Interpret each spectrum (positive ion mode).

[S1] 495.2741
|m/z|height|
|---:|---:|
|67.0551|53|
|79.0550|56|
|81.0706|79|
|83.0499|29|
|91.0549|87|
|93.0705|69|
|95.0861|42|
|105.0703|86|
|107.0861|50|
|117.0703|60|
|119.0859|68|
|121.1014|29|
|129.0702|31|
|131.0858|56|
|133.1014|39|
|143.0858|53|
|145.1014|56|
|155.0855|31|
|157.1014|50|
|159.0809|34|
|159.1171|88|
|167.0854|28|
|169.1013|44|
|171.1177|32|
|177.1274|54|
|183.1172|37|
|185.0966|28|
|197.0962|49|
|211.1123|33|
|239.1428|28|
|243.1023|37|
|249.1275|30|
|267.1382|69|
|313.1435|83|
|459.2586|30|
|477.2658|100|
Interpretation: The ion is C30H39O6+. Energy setting: 27.5.
Peaks:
  m/z 477.2658 C30H37O5+ (loss of H2O)
  m/z 313.1435 C19H21O4+
  m/z 267.1382 C18H19O2+
  m/z 249.1275 C18H17O+
  m/z 243.1023 C15H15O3+
  m/z 239.1428 C17H19O+
  m/z 211.1123 C15H15O+
  m/z 197.0962 C14H13O+
  m/z 185.0966 C13H13O+
  m/z 183.1172 C14H15+
  m/z 177.1274 C12H17O+
  m/z 171.1177 C13H15+
  m/z 169.1013 C13H13+
  m/z 167.0854 C13H11+
  m/z 159.1171 C12H15+
  m/z 159.0809 C11H11O+
  m/z 157.1014 C12H13+
  m/z 155.0855 C12H11+
  m/z 145.1014 C11H13+
  m/z 143.0858 C11H11+
  m/z 133.1014 C10H13+
  m/z 131.0858 C10H11+
  m/z 129.0702 C10H9+
  m/z 121.1014 C9H13+
  m/z 119.0859 C9H11+
  m/z 117.0703 C9H9+
  m/z 107.0861 C8H11+
  m/z 105.0703 C8H9+
  m/z 95.0861 C7H11+
  m/z 93.0705 C7H9+
  m/z 91.0549 C7H7+
  m/z 83.0499 C5H7O+
  m/z 81.0706 C6H9+
  m/z 79.0550 C6H7+
  m/z 67.0551 C5H7+

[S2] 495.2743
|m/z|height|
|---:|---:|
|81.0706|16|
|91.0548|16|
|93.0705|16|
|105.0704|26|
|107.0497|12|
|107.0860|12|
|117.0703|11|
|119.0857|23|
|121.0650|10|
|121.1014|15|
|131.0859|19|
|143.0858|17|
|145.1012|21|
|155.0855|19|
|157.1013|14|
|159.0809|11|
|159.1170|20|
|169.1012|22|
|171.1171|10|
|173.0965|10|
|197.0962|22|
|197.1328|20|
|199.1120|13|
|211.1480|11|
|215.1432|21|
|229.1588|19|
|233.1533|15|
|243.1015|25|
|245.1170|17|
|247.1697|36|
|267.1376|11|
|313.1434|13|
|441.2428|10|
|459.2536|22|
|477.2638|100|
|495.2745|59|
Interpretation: The ion is C30H39O6+. Energy setting: 27.5.
Peaks:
  m/z 495.2745 precursor
  m/z 477.2638 C30H37O5+ (loss of H2O)
  m/z 459.2536 C30H35O4+ (loss of 2 H2O)
  m/z 441.2428 C30H33O3+ (loss of 3 H2O)
  m/z 313.1434 C19H21O4+
  m/z 247.1697 C16H23O2+
  m/z 245.1170 C15H17O3+
  m/z 243.1015 C15H15O3+
  m/z 233.1533 C15H21O2+
  m/z 229.1588 C16H21O+
  m/z 215.1432 C15H19O+
  m/z 211.1480 C16H19+
  m/z 199.1120 C14H15O+
  m/z 197.1328 C15H17+
  m/z 197.0962 C14H13O+
  m/z 173.0965 C12H13O+
  m/z 171.1171 C13H15+
  m/z 169.1012 C13H13+
  m/z 159.1170 C12H15+
  m/z 159.0809 C11H11O+
  m/z 157.1013 C12H13+
  m/z 155.0855 C12H11+
  m/z 145.1012 C11H13+
  m/z 143.0858 C11H11+
  m/z 131.0859 C10H11+
  m/z 121.1014 C9H13+
  m/z 121.0650 C8H9O+
  m/z 119.0857 C9H11+
  m/z 117.0703 C9H9+
  m/z 107.0860 C8H11+
  m/z 107.0497 C7H7O+
  m/z 105.0704 C8H9+
  m/z 93.0705 C7H9+
  m/z 91.0548 C7H7+
  m/z 81.0706 C6H9+

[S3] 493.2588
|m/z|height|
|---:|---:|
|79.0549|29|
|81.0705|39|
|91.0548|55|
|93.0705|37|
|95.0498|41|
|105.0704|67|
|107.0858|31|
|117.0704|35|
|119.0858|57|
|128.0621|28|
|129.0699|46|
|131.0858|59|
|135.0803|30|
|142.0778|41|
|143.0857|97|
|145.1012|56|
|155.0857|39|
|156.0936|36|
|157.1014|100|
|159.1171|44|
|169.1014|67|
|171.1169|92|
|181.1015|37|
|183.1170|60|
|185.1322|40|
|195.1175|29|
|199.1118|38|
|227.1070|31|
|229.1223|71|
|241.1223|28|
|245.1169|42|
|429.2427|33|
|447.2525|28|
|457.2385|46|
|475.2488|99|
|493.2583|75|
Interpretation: The ion is C30H37O6+. Energy setting: 27.5.
Peaks:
  m/z 493.2583 precursor
  m/z 475.2488 C30H35O5+ (loss of H2O)
  m/z 457.2385 C30H33O4+ (loss of 2 H2O)
  m/z 429.2427 C29H33O3+ (loss of CH2O2 + H2O)
  m/z 245.1169 C15H17O3+
  m/z 241.1223 C16H17O2+
  m/z 229.1223 C15H17O2+
  m/z 227.1070 C15H15O2+
  m/z 199.1118 C14H15O+
  m/z 195.1175 C15H15+
  m/z 185.1322 C14H17+
  m/z 183.1170 C14H15+
  m/z 181.1015 C14H13+
  m/z 171.1169 C13H15+
  m/z 169.1014 C13H13+
  m/z 159.1171 C12H15+
  m/z 157.1014 C12H13+
  m/z 156.0936 C12H12+•
  m/z 155.0857 C12H11+
  m/z 145.1012 C11H13+
  m/z 143.0857 C11H11+
  m/z 142.0778 C11H10+•
  m/z 135.0803 C9H11O+
  m/z 131.0858 C10H11+
  m/z 129.0699 C10H9+
  m/z 128.0621 C10H8+•
  m/z 119.0858 C9H11+
  m/z 117.0704 C9H9+
  m/z 107.0858 C8H11+
  m/z 105.0704 C8H9+
  m/z 95.0498 C6H7O+
  m/z 93.0705 C7H9+
  m/z 91.0548 C7H7+
  m/z 81.0705 C6H9+
  m/z 79.0549 C6H7+

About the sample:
Species named by the depositors: Laurus nobilis
Mass spectrometer: Q Exactive
Data set: Reference metabolome of Laurus nobilis, several tissues, redundant spectra removed
